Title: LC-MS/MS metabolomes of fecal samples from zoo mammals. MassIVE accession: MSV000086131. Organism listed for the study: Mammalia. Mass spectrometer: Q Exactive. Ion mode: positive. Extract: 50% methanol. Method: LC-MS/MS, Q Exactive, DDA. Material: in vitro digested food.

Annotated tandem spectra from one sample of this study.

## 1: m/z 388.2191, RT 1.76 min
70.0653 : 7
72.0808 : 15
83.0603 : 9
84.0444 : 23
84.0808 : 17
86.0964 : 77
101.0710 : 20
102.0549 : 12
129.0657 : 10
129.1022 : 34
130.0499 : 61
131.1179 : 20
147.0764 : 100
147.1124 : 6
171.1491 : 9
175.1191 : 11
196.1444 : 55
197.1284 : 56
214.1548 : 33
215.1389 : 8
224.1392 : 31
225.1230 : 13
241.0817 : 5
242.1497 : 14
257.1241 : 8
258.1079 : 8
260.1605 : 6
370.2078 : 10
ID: Likely formula C16H29N5O6 ([M+H]+, ion C16H30N5O6+). Estimated probability 0.97.
Possible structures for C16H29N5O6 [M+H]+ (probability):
  Gln-Leu-Gln, CC(C)CC(NC(=O)C(N)CCC(N)=O)C(=O)NC(CCC(N)=O)C(=O)O 0.43
  Gln-Ile-Gln, CCC(C)C(NC(=O)C(N)CCC(N)=O)C(=O)NC(CCC(N)=O)C(=O)O 0.06
  something else 0.51
Annotated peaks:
  m/z 70.0653 C4H8N+
  m/z 72.0808 C4H10N+
  m/z 83.0603 C4H7N2+
  m/z 84.0444 C4H6NO+
  m/z 84.0808 C5H10N+
  m/z 86.0964 C5H12N+
  m/z 101.0710 C4H9N2O+
  m/z 102.0549 C4H8NO2+
  m/z 129.0657 C5H9N2O2+
  m/z 129.1022 C6H13N2O+
  m/z 130.0499 C5H8NO3+
  m/z 131.1179 C6H15N2O+
  m/z 147.0764 C5H11N2O3+
  m/z 147.1124 C6H15N2O2+
  m/z 171.1491 C9H19N2O+
  m/z 175.1191 C6H15N4O2+
  m/z 196.1444 C10H18N3O+
  m/z 197.1284 C10H17N2O2+
  m/z 214.1548 C10H20N3O2+
  m/z 215.1389 C10H19N2O3+
  m/z 224.1392 C11H18N3O2+
  m/z 225.1230 C11H17N2O3+
  m/z 241.0817 C10H13N2O5+
  m/z 242.1497 C11H20N3O3+
  m/z 257.1241 C10H17N4O4+
  m/z 258.1079 C10H16N3O5+
  m/z 260.1605 C11H22N3O4+
  m/z 370.2078 C16H28N5O5+ (loss of H2O)

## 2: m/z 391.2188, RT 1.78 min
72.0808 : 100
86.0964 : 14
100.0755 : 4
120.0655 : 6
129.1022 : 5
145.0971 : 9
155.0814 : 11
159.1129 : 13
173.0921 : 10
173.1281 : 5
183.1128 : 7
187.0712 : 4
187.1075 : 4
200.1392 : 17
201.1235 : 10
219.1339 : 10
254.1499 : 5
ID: Likely formula C16H30N4O7 ([M+H]+, ion C16H31N4O7+). Estimated probability 0.98.
Annotated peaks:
  m/z 72.0808 C4H10N+
  m/z 86.0964 C5H12N+
  m/z 100.0755 C5H10NO+
  m/z 120.0655 C4H10NO3+
  m/z 129.1022 C6H13N2O+
  m/z 145.0971 C6H13N2O2+
  m/z 155.0814 C7H11N2O2+
  m/z 159.1129 C7H15N2O2+
  m/z 173.0921 C7H13N2O3+
  m/z 173.1281 C8H17N2O2+
  m/z 183.1128 C9H15N2O2+
  m/z 187.0712 C7H11N2O4+
  m/z 187.1075 C8H15N2O3+
  m/z 200.1392 C9H18N3O2+
  m/z 201.1235 C9H17N2O3+
  m/z 219.1339 C9H19N2O4+
  m/z 254.1499 C12H20N3O3+

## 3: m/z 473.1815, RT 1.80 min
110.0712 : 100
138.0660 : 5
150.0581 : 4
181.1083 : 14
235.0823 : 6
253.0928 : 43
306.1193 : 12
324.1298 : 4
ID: Likely formula C18H28N6O7S ([M+H]+, ion C18H29N6O7S+). Class: Polypeptides. Estimated probability 0.99.
Possible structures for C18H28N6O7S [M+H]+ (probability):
  CSCCC(NC(=O)C(C)NC(=O)C(CC(=O)O)NC(=O)C(N)Cc1cnc[nH]1)C(=O)O (in silico) 0.21
  something else 0.79
Annotated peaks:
  m/z 110.0712 C5H8N3+
  m/z 138.0660 C6H8N3O+
  m/z 150.0581 C5H12NO2S+
  m/z 181.1083 C8H13N4O+
  m/z 235.0823 C10H11N4O3+
  m/z 253.0928 C10H13N4O4+
  m/z 306.1193 C13H16N5O4+
  m/z 324.1298 C13H18N5O5+

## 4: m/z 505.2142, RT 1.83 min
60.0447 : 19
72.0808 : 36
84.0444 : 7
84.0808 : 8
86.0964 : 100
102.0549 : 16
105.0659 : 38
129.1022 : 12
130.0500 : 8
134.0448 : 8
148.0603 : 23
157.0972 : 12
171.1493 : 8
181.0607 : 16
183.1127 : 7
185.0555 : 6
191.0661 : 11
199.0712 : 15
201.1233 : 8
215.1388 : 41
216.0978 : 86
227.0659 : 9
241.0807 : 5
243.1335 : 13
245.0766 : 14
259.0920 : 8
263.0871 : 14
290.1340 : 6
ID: Likely formula C20H32N4O11 ([M+H]+, ion C20H33N4O11+). Class: Polypeptides. Estimated probability 0.96.
Annotated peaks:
  m/z 60.0447 C2H6NO+
  m/z 72.0808 C4H10N+
  m/z 84.0444 C4H6NO+
  m/z 84.0808 C5H10N+
  m/z 86.0964 C5H12N+
  m/z 102.0549 C4H8NO2+
  m/z 105.0659 C3H9N2O2+
  m/z 129.1022 C6H13N2O+
  m/z 130.0500 C5H8NO3+
  m/z 134.0448 C4H8NO4+
  m/z 148.0603 C5H10NO4+
  m/z 157.0972 C7H13N2O2+
  m/z 171.1493 C9H19N2O+
  m/z 181.0607 C8H9N2O3+
  m/z 183.1127 C9H15N2O2+
  m/z 185.0555 C7H9N2O4+
  m/z 191.0661 C6H11N2O5+
  m/z 199.0712 C8H11N2O4+
  m/z 201.1233 C9H17N2O3+
  m/z 215.1388 C10H19N2O3+
  m/z 216.0978 C8H14N3O4+
  m/z 227.0659 C9H11N2O5+
  m/z 243.1335 C11H19N2O4+
  m/z 245.0766 C9H13N2O6+
  m/z 259.0920 C10H15N2O6+
  m/z 263.0871 C9H15N2O7+
  m/z 290.1340 C11H20N3O6+

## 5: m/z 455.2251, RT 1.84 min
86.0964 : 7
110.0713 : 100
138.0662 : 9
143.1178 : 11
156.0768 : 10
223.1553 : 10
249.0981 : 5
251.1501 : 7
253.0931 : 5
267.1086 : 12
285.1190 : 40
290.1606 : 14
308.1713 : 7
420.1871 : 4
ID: Likely formula C19H30N6O7 ([M+H]+, ion C19H31N6O7+). Estimated probability 0.99.
Annotated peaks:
  m/z 86.0964 C5H12N+
  m/z 110.0713 C5H8N3+
  m/z 138.0662 C6H8N3O+
  m/z 143.1178 C7H15N2O+
  m/z 156.0768 C6H10N3O2+
  m/z 223.1553 C11H19N4O+
  m/z 249.0981 C11H13N4O3+
  m/z 251.1501 C12H19N4O2+
  m/z 253.0931 C10H13N4O4+
  m/z 267.1086 C11H15N4O4+
  m/z 285.1190 C11H17N4O5+
  m/z 420.1871 C19H26N5O6+ (loss of H2O + NH3)

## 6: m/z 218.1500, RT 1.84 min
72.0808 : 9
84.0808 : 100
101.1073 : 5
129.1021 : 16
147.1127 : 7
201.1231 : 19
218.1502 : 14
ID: Ion formula C9H20N3O3+; adduct and structure open. Estimated probability 1.00.
Annotated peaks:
  m/z 72.0808 C4H10N+
  m/z 84.0808 C5H10N+
  m/z 101.1073 C5H13N2+
  m/z 129.1021 C6H13N2O+ (loss of C3H7NO2)
  m/z 147.1127 C6H15N2O2+ (loss of C3H5NO)
  m/z 201.1231 C9H17N2O3+ (loss of NH3)
  m/z 218.1502 C9H20N3O3+ (precursor)

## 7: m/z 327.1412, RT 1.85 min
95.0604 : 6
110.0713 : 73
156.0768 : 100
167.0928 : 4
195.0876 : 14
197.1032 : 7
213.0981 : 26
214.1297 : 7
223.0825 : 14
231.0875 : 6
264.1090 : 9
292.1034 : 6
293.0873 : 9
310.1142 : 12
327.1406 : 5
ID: Ion formula C12H19N6O5+; adduct and structure open. Class: Polypeptides. Estimated probability 1.00.
Annotated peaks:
  m/z 95.0604 C5H7N2+
  m/z 110.0713 C5H8N3+
  m/z 156.0768 C6H10N3O2+
  m/z 167.0928 C7H11N4O+
  m/z 195.0876 C8H11N4O2+
  m/z 197.1032 C8H13N4O2+
  m/z 213.0981 C8H13N4O3+
  m/z 214.1297 C8H16N5O2+
  m/z 223.0825 C9H11N4O3+
  m/z 231.0875 C11H11N4O2+ (loss of CH8N2O3)
  m/z 264.1090 C11H14N5O3+ (loss of CH5NO2)
  m/z 292.1034 C12H14N5O4+ (loss of H2O + NH3)
  m/z 310.1142 C12H16N5O5+ (loss of NH3)
  m/z 327.1406 C12H19N6O5+ (precursor)

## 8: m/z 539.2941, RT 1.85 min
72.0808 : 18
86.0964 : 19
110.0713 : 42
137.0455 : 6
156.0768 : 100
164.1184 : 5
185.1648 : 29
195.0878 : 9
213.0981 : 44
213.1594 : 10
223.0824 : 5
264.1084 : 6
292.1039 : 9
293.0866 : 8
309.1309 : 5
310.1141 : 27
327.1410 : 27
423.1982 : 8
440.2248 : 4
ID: Tentative composition C23H39N8O7+. Estimated probability 0.79.
Annotated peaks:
  m/z 72.0808 C4H10N+
  m/z 86.0964 C5H12N+
  m/z 110.0713 C5H8N3+
  m/z 137.0455 C5H5N4O+
  m/z 156.0768 C6H10N3O2+
  m/z 164.1184 C9H14N3+
  m/z 185.1648 C10H21N2O+
  m/z 195.0878 C8H11N4O2+
  m/z 213.0981 C8H13N4O3+
  m/z 213.1594 C11H21N2O2+
  m/z 223.0824 C9H11N4O3+
  m/z 292.1039 C12H14N5O4+
  m/z 309.1309 C12H17N6O4+
  m/z 310.1141 C12H16N5O5+
  m/z 327.1410 C12H19N6O5+
  m/z 423.1982 C18H27N6O6+
  m/z 440.2248 C18H30N7O6+ (loss of C5H9NO)

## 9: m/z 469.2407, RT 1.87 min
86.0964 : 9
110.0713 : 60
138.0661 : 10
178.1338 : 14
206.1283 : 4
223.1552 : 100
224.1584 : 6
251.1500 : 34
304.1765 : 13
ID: Likely formula C20H32N6O7 ([M+H]+, ion C20H33N6O7+). Estimated probability 0.96.
Possible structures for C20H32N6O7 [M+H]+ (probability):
  CC(C)CC(N)C(=O)NC(Cc1cnc[nH]1)C(=O)NC(C)C(=O)NC(CCC(=O)O)C(=O)O (in silico) 0.08
  CCC(C)C(N)C(=O)NC(Cc1cnc[nH]1)C(=O)NC(C)C(=O)NC(CCC(=O)O)C(=O)O (in silico) 0.04
  CCC(C)C(NC(=O)C(N)Cc1cnc[nH]1)C(=O)NC(C)C(=O)NC(CCC(=O)O)C(=O)O (in silico) 0.03
  something else 0.85
Annotated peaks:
  m/z 86.0964 C5H12N+
  m/z 110.0713 C5H8N3+
  m/z 138.0661 C6H8N3O+
  m/z 178.1338 C10H16N3+
  m/z 206.1283 C11H16N3O+
  m/z 223.1552 C11H19N4O+
  m/z 251.1500 C12H19N4O2+
  m/z 304.1765 C15H22N5O2+

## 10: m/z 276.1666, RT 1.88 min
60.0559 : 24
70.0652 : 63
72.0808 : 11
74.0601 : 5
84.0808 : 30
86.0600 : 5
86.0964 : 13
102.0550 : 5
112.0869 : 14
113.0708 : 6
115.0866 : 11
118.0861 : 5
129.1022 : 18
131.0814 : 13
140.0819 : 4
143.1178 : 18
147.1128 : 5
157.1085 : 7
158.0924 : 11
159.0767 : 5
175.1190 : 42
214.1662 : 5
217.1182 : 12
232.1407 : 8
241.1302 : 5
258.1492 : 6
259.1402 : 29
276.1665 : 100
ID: Likely formula C10H21N5O4 ([M+H]+, ion C10H22N5O4+). Estimated probability 0.99.
Possible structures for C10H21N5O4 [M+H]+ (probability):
  Arginylthreonine, CC(O)C(NC(=O)C(N)CCCNC(=N)N)C(=O)O 0.48
  CC(O)C(N)C(=O)NC(CCCN=C(N)N)C(=O)O 0.07
  something else 0.45
Annotated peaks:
  m/z 70.0652 C4H8N+
  m/z 72.0808 C4H10N+
  m/z 74.0601 C3H8NO+
  m/z 84.0808 C5H10N+
  m/z 86.0600 C4H8NO+
  m/z 86.0964 C5H12N+
  m/z 102.0550 C4H8NO2+
  m/z 112.0869 C5H10N3+
  m/z 113.0708 C5H9N2O+
  m/z 115.0866 C5H11N2O+
  m/z 118.0861 C5H12NO2+
  m/z 129.1022 C6H13N2O+
  m/z 131.0814 C5H11N2O2+
  m/z 140.0819 C6H10N3O+
  m/z 143.1178 C7H15N2O+
  m/z 147.1128 C6H15N2O2+
  m/z 157.1085 C6H13N4O+
  m/z 158.0924 C6H12N3O2+
  m/z 159.0767 C6H11N2O3+
  m/z 175.1190 C6H15N4O2+
  m/z 214.1662 C9H20N5O+ (loss of CH2O3)
  m/z 217.1182 C9H17N2O4+ (loss of CH5N3)
  m/z 232.1407 C8H18N5O3+ (loss of C2H4O)
  m/z 241.1302 C10H17N4O3+ (loss of H2O + NH3)
  m/z 259.1402 C10H19N4O4+ (loss of NH3)
  m/z 276.1665 C10H22N5O4+ (precursor)

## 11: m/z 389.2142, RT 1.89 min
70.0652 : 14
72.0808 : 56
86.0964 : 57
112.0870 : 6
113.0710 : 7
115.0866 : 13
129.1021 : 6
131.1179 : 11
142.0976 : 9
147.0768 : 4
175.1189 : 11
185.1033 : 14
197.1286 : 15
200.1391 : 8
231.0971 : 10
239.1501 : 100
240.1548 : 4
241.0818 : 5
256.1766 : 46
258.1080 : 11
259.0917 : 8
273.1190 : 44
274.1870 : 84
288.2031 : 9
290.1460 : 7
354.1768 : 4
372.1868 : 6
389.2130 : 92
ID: Likely formula C15H28N6O6 ([M+H]+, ion C15H29N6O6+). Estimated probability 1.00.
Possible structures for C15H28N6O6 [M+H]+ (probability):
  Val-Arg-Asp, CC(C)C(N)C(=O)NC(CCCN=C(N)N)C(=O)NC(CC(=O)O)C(=O)O 0.48
  something else 0.52
Annotated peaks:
  m/z 70.0652 C4H8N+
  m/z 72.0808 C4H10N+
  m/z 86.0964 C5H12N+
  m/z 112.0870 C5H10N3+
  m/z 113.0710 C5H9N2O+
  m/z 115.0866 C5H11N2O+
  m/z 129.1021 C6H13N2O+
  m/z 131.1179 C6H15N2O+
  m/z 142.0976 C6H12N3O+
  m/z 147.0768 C5H11N2O3+
  m/z 175.1189 C6H15N4O2+
  m/z 185.1033 C7H13N4O2+
  m/z 197.1286 C10H17N2O2+
  m/z 200.1391 C9H18N3O2+
  m/z 231.0971 C9H15N2O5+
  m/z 239.1501 C11H19N4O2+
  m/z 241.0818 C10H13N2O5+
  m/z 256.1766 C11H22N5O2+
  m/z 258.1080 C10H16N3O5+
  m/z 259.0917 C10H15N2O6+
  m/z 273.1190 C10H17N4O5+
  m/z 274.1870 C11H24N5O3+
  m/z 288.2031 C12H26N5O3+
  m/z 290.1460 C10H20N5O5+ (loss of C5H9NO)
  m/z 354.1768 C15H24N5O5+ (loss of H2O + NH3)
  m/z 372.1868 C15H26N5O6+ (loss of NH3)
  m/z 389.2130 C15H29N6O6+ (precursor)

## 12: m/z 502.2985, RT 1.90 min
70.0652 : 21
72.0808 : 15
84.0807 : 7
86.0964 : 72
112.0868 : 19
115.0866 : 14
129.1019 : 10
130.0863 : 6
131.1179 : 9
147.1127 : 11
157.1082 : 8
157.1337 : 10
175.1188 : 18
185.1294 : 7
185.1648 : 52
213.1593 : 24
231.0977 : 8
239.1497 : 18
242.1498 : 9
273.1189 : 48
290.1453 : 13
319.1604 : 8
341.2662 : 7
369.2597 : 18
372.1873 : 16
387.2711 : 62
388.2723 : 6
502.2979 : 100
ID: Likely formula C21H39N7O7 ([M+H]+, ion C21H40N7O7+). Estimated probability 0.97.
Possible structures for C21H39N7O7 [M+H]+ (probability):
  CCC(C)C(N)C(=O)NC(C(=O)NC(CCCNC(=N)N)C(=O)NC(CC(=O)O)C(=O)O)C(C)C (in silico) 0.15
  something else 0.85
Annotated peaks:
  m/z 70.0652 C4H8N+
  m/z 72.0808 C4H10N+
  m/z 84.0807 C5H10N+
  m/z 86.0964 C5H12N+
  m/z 112.0868 C5H10N3+
  m/z 115.0866 C5H11N2O+
  m/z 129.1019 C6H13N2O+
  m/z 130.0863 C6H12NO2+
  m/z 131.1179 C6H15N2O+
  m/z 147.1127 C6H15N2O2+
  m/z 157.1082 C6H13N4O+
  m/z 157.1337 C8H17N2O+
  m/z 175.1188 C6H15N4O2+
  m/z 185.1294 C9H17N2O2+
  m/z 185.1648 C10H21N2O+
  m/z 213.1593 C11H21N2O2+
  m/z 231.0977 C9H15N2O5+
  m/z 242.1498 C11H20N3O3+
  m/z 273.1189 C10H17N4O5+
  m/z 290.1453 C10H20N5O5+
  m/z 319.1604 C12H23N4O6+
  m/z 341.2662 C16H33N6O2+
  m/z 372.1873 C15H26N5O6+
  m/z 387.2711 C17H35N6O4+
  m/z 502.2979 C21H40N7O7+ (precursor)

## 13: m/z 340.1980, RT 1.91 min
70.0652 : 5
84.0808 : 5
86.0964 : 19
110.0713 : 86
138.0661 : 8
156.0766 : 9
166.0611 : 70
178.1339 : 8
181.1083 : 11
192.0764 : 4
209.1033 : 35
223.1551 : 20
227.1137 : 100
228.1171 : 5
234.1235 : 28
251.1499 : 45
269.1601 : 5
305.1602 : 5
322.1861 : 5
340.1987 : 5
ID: Likely formula C15H25N5O4 ([M+H]+, ion C15H26N5O4+). Estimated probability 0.96.
Possible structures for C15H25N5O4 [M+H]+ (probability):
  CCC(C)C(N)C(=O)NC(Cc1cnc[nH]1)C(=O)NC(C)C(=O)O 0.46
  CC(C)CC(N)C(=O)NC(Cc1cnc[nH]1)C(=O)NC(C)C(=O)O 0.04
  something else 0.50
Annotated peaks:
  m/z 70.0652 C4H8N+
  m/z 84.0808 C5H10N+
  m/z 86.0964 C5H12N+
  m/z 110.0713 C5H8N3+
  m/z 138.0661 C6H8N3O+
  m/z 156.0766 C6H10N3O2+
  m/z 166.0611 C7H8N3O2+
  m/z 178.1339 C10H16N3+
  m/z 181.1083 C8H13N4O+
  m/z 192.0764 C9H10N3O2+
  m/z 209.1033 C9H13N4O2+
  m/z 223.1551 C11H19N4O+
  m/z 227.1137 C9H15N4O3+
  m/z 234.1235 C12H16N3O2+
  m/z 251.1499 C12H19N4O2+ (loss of C3H7NO2)
  m/z 269.1601 C12H21N4O3+ (loss of C3H5NO)
  m/z 305.1602 C15H21N4O3+ (loss of H2O + NH3)
  m/z 322.1861 C15H24N5O3+ (loss of H2O)
  m/z 340.1987 C15H26N5O4+ (precursor)

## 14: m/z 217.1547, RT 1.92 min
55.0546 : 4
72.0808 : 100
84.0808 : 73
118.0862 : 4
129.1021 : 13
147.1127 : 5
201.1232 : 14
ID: Likely formula C10H20N2O3 ([M+H]+, ion C10H21N2O3+). Estimated probability 0.83.
Possible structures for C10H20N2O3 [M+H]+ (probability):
  Valylvaline, CC(C)C(N)C(=O)NC(C(=O)O)C(C)C 0.24
  something else 0.76
Annotated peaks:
  m/z 55.0546 C4H7+
  m/z 72.0808 C4H10N+
  m/z 84.0808 C5H10N+
  m/z 118.0862 C5H12NO2+ (loss of C5H9NO)
  m/z 129.1021 C6H13N2O+ (loss of C4H8O2)
  m/z 147.1127 C6H15N2O2+ (loss of C4H6O)
  m/z 201.1232 C9H17N2O3+ (loss of CH4)

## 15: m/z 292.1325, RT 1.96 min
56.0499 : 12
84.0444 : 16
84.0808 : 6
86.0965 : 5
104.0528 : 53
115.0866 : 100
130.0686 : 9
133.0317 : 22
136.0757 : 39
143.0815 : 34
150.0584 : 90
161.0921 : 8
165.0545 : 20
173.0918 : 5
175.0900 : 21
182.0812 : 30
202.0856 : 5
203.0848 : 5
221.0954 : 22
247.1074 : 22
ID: Likely formula C11H21N3O4S ([M+H]+, ion C11H22N3O4S+). Estimated probability 0.98.
Possible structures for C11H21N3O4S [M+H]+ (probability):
  Ala-Ala-Met, CSCCC(NC(=O)C(C)NC(=O)C(C)N)C(=O)O 0.40
  something else 0.60
Annotated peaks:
  m/z 56.0499 C3H6N+
  m/z 84.0444 C4H6NO+
  m/z 84.0808 C5H10N+
  m/z 86.0965 C5H12N+
  m/z 104.0528 C4H10NS+
  m/z 115.0866 C5H11N2O+
  m/z 130.0686 C6H12NS+
  m/z 133.0317 C5H9O2S+
  m/z 136.0757 C8H10NO+
  m/z 143.0815 C6H11N2O2+
  m/z 150.0584 C5H12NO2S+
  m/z 161.0921 C6H13N2O3+
  m/z 165.0545 C9H9O3+
  m/z 173.0918 C7H13N2O3+
  m/z 175.0900 C7H15N2OS+
  m/z 182.0812 C9H12NO3+
  m/z 203.0848 C8H15N2O2S+ (loss of C3H7NO2)
  m/z 221.0954 C8H17N2O3S+ (loss of C3H5NO)

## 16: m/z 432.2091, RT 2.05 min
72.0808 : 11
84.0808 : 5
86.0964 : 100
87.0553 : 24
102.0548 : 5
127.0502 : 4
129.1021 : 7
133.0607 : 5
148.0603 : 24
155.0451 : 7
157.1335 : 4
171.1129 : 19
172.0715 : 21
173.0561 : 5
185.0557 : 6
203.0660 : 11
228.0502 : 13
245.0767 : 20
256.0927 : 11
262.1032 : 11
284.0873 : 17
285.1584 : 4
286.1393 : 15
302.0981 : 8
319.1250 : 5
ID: Likely formula C17H29N5O8 ([M+H]+, ion C17H30N5O8+). Estimated probability 0.98.
Possible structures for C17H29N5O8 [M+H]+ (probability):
  CCC(C)C(N)C(=O)NCC(=O)NC(CC(N)=O)C(=O)NC(CCC(=O)O)C(=O)O (in silico) 0.10
  something else 0.90
Annotated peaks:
  m/z 72.0808 C4H10N+
  m/z 84.0808 C5H10N+
  m/z 86.0964 C5H12N+
  m/z 87.0553 C3H7N2O+
  m/z 102.0548 C4H8NO2+
  m/z 127.0502 C5H7N2O2+
  m/z 129.1021 C6H13N2O+
  m/z 133.0607 C4H9N2O3+
  m/z 148.0603 C5H10NO4+
  m/z 155.0451 C6H7N2O3+
  m/z 157.1335 C8H17N2O+
  m/z 171.1129 C8H15N2O2+
  m/z 172.0715 C6H10N3O3+
  m/z 173.0561 C6H9N2O4+
  m/z 185.0557 C7H9N2O4+
  m/z 203.0660 C7H11N2O5+
  m/z 228.0502 C9H10NO6+
  m/z 245.0767 C9H13N2O6+
  m/z 256.0927 C10H14N3O5+
  m/z 262.1032 C9H16N3O6+
  m/z 284.0873 C11H14N3O6+
  m/z 286.1393 C12H20N3O5+
  m/z 302.0981 C11H16N3O7+
  m/z 319.1250 C11H19N4O7+

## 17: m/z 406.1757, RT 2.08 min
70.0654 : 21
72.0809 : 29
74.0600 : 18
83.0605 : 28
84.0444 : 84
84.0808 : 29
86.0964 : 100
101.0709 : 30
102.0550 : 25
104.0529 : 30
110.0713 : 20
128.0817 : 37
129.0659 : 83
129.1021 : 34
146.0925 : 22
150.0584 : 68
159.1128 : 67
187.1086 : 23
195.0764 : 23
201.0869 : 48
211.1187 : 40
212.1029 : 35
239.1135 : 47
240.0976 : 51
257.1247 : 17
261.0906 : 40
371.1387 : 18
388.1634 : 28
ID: Likely formula C15H27N5O6S ([M+H]+, ion C15H28N5O6S+). Estimated probability 0.97.
Possible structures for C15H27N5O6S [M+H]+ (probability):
  Gln-Gln-Met, CSCCC(NC(=O)C(CCC(N)=O)NC(=O)C(N)CCC(N)=O)C(=O)O 0.48
  something else 0.52
Annotated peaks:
  m/z 70.0654 C4H8N+
  m/z 72.0809 C4H10N+
  m/z 74.0600 C3H8NO+
  m/z 83.0605 C4H7N2+
  m/z 84.0444 C4H6NO+
  m/z 84.0808 C5H10N+
  m/z 86.0964 C5H12N+
  m/z 101.0709 C4H9N2O+
  m/z 102.0550 C4H8NO2+
  m/z 104.0529 C4H10NS+
  m/z 110.0713 C5H8N3+
  m/z 128.0817 C5H10N3O+
  m/z 129.0659 C5H9N2O2+
  m/z 129.1021 C6H13N2O+
  m/z 146.0925 C5H12N3O2+
  m/z 150.0584 C5H12NO2S+
  m/z 159.1128 C7H15N2O2+
  m/z 187.1086 C8H15N2O3+
  m/z 195.0764 C9H11N2O3+
  m/z 201.0869 C8H13N2O4+
  m/z 211.1187 C9H15N4O2+
  m/z 212.1029 C9H14N3O3+
  m/z 239.1135 C10H15N4O3+
  m/z 240.0976 C10H14N3O4+
  m/z 257.1247 C10H17N4O4+
  m/z 261.0906 C10H17N2O4S+
  m/z 371.1387 C15H23N4O5S+ (loss of H2O + NH3)

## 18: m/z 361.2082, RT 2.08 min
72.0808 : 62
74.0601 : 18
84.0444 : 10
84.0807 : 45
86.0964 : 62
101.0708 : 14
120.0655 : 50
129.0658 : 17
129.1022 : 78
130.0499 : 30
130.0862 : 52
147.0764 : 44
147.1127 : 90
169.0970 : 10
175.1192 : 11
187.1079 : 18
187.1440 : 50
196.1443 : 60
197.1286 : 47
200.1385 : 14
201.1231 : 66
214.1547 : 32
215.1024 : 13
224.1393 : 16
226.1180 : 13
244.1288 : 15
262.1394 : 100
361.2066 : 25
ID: Tentative composition C15H29N4O6+. Estimated probability 0.80.
Possible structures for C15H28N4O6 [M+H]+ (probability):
  valylaspartyllysine, CC(C)C(N)C(=O)NC(CC(=O)O)C(=O)NC(CCCCN)C(=O)O 0.19
  aspartylvalyllysine, CC(C)C(NC(=O)C(N)CC(=O)O)C(=O)NC(CCCCN)C(=O)O 0.09
  Thr-Leu-Gln, CC(C)CC(NC(=O)C(N)C(C)O)C(=O)NC(CCC(N)=O)C(=O)O 0.06
  Thr-Ile-Gln, CCC(C)C(NC(=O)C(N)C(C)O)C(=O)NC(CCC(N)=O)C(=O)O 0.04
  something else 0.62
Annotated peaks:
  m/z 72.0808 C4H10N+
  m/z 74.0601 C3H8NO+
  m/z 84.0444 C4H6NO+
  m/z 84.0807 C5H10N+
  m/z 86.0964 C5H12N+
  m/z 101.0708 C4H9N2O+
  m/z 120.0655 C4H10NO3+
  m/z 129.0658 C5H9N2O2+
  m/z 129.1022 C6H13N2O+
  m/z 130.0499 C5H8NO3+
  m/z 130.0862 C6H12NO2+
  m/z 147.0764 C5H11N2O3+
  m/z 147.1127 C6H15N2O2+
  m/z 169.0970 C8H13N2O2+
  m/z 175.1192 C6H15N4O2+
  m/z 187.1079 C8H15N2O3+
  m/z 187.1440 C9H19N2O2+
  m/z 196.1443 C10H18N3O+
  m/z 197.1286 C10H17N2O2+
  m/z 200.1385 C9H18N3O2+
  m/z 201.1231 C9H17N2O3+
  m/z 214.1547 C10H20N3O2+
  m/z 215.1024 C9H15N2O4+
  m/z 224.1393 C11H18N3O2+
  m/z 226.1180 C10H16N3O3+
  m/z 244.1288 C10H18N3O4+
  m/z 262.1394 C10H20N3O5+ (loss of C5H9NO)
  m/z 361.2066 C15H29N4O6+ (precursor)

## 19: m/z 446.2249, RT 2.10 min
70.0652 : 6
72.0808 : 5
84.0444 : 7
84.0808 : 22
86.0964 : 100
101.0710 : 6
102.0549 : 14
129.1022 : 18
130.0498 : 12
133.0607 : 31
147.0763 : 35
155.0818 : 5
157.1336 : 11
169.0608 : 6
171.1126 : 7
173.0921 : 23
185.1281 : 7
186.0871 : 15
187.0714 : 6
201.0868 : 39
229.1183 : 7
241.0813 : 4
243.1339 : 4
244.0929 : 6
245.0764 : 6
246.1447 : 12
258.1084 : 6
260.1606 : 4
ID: Likely formula C18H31N5O8 ([M+H]+, ion C18H32N5O8+). Estimated probability 0.96.
Annotated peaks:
  m/z 70.0652 C4H8N+
  m/z 72.0808 C4H10N+
  m/z 84.0444 C4H6NO+
  m/z 84.0808 C5H10N+
  m/z 86.0964 C5H12N+
  m/z 101.0710 C4H9N2O+
  m/z 102.0549 C4H8NO2+
  m/z 129.1022 C6H13N2O+
  m/z 130.0498 C5H8NO3+
  m/z 133.0607 C4H9N2O3+
  m/z 147.0763 C5H11N2O3+
  m/z 155.0818 C7H11N2O2+
  m/z 157.1336 C8H17N2O+
  m/z 169.0608 C7H9N2O3+
  m/z 171.1126 C8H15N2O2+
  m/z 173.0921 C7H13N2O3+
  m/z 185.1281 C9H17N2O2+
  m/z 186.0871 C7H12N3O3+
  m/z 187.0714 C7H11N2O4+
  m/z 201.0868 C8H13N2O4+
  m/z 229.1183 C10H17N2O4+
  m/z 241.0813 C10H13N2O5+
  m/z 243.1339 C11H19N2O4+
  m/z 244.0929 C9H14N3O5+
  m/z 245.0764 C9H13N2O6+
  m/z 246.1447 C10H20N3O4+
  m/z 258.1084 C10H16N3O5+
  m/z 260.1606 C11H22N3O4+

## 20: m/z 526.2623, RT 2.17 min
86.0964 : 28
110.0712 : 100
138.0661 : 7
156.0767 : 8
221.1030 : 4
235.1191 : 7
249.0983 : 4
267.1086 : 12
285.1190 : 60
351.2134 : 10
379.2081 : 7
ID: Likely formula C22H35N7O8 ([M+H]+, ion C22H36N7O8+). Estimated probability 0.97.
Annotated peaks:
  m/z 86.0964 C5H12N+
  m/z 110.0712 C5H8N3+
  m/z 138.0661 C6H8N3O+
  m/z 156.0767 C6H10N3O2+
  m/z 221.1030 C10H13N4O2+
  m/z 235.1191 C11H15N4O2+
  m/z 249.0983 C11H13N4O3+
  m/z 267.1086 C11H15N4O4+
  m/z 285.1190 C11H17N4O5+

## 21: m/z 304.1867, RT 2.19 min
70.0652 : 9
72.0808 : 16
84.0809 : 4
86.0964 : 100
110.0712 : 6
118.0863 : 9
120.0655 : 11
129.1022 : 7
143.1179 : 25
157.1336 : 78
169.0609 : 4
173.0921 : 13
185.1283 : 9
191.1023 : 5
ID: Likely formula C13H25N3O5 ([M+H]+, ion C13H26N3O5+). Class: Polypeptides. Estimated probability 0.97.
Possible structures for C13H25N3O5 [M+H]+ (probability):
  Ile-Ala-Thr, CCC(C)C(N)C(=O)NC(C)C(=O)NC(C(=O)O)C(C)O 0.24
  Leu-Ala-Thr, CC(C)CC(N)C(=O)NC(C)C(=O)NC(C(=O)O)C(C)O 0.06
  something else 0.70
Annotated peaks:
  m/z 70.0652 C4H8N+
  m/z 72.0808 C4H10N+
  m/z 84.0809 C5H10N+
  m/z 86.0964 C5H12N+
  m/z 110.0712 C5H8N3+
  m/z 118.0863 C5H12NO2+
  m/z 120.0655 C4H10NO3+
  m/z 129.1022 C6H13N2O+
  m/z 143.1179 C7H15N2O+
  m/z 157.1336 C8H17N2O+
  m/z 173.0921 C7H13N2O3+
  m/z 185.1283 C9H17N2O2+
  m/z 191.1023 C7H15N2O4+

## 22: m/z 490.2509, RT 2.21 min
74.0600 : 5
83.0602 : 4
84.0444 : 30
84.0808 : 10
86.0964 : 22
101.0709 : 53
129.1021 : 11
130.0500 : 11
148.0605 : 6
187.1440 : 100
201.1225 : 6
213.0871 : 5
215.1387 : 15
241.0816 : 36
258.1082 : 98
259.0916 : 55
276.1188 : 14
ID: Likely formula C20H35N5O9 ([M+H]+, ion C20H36N5O9+). Estimated probability 0.99.
Annotated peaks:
  m/z 74.0600 C3H8NO+
  m/z 83.0602 C4H7N2+
  m/z 84.0444 C4H6NO+
  m/z 84.0808 C5H10N+
  m/z 86.0964 C5H12N+
  m/z 101.0709 C4H9N2O+
  m/z 129.1021 C6H13N2O+
  m/z 130.0500 C5H8NO3+
  m/z 148.0605 C5H10NO4+
  m/z 187.1440 C9H19N2O2+
  m/z 201.1225 C9H17N2O3+
  m/z 213.0871 C9H13N2O4+
  m/z 215.1387 C10H19N2O3+
  m/z 241.0816 C10H13N2O5+
  m/z 258.1082 C10H16N3O5+
  m/z 259.0916 C10H15N2O6+
  m/z 276.1188 C10H18N3O6+
